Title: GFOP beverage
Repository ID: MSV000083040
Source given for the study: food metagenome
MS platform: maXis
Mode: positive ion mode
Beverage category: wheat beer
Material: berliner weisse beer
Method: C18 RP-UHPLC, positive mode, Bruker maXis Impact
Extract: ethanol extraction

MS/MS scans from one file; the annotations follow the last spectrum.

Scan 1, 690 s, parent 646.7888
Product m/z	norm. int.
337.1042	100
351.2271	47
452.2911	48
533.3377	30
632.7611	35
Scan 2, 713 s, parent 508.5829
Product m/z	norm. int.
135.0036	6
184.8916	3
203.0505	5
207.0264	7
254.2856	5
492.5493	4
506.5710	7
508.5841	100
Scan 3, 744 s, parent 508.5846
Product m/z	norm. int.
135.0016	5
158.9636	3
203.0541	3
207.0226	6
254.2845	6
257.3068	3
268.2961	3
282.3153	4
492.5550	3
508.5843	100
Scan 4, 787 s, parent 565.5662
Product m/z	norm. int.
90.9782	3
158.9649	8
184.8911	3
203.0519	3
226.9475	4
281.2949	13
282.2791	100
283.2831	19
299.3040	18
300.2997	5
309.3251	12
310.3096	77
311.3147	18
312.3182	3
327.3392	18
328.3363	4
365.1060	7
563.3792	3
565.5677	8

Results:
1 (646.7888): No annotation.
2 (508.5829): Not annotated.
3 (508.5846): Not annotated.
4 (565.5662): Likely formula C36H72N2O2 ([M+H]+, ion C36H73N2O2+). Class: Fatty Acyls.
Possible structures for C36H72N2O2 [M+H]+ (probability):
  0.60 N-[2-(hexadecanoylamino)ethyl]octadecanamide, CCCCCCCCCCCCCCCCCC(=O)NCCNC(=O)CCCCCCCCCCCCCCC
  0.40 something else
Peaks:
  565.5677 = precursor
  327.3392 = C20H43N2O+
  310.3096 = C20H40NO+
  309.3251 = C20H41N2+
  299.3040 = C18H39N2O+
  282.2791 = C18H36NO+
  281.2949 = C18H37N2+
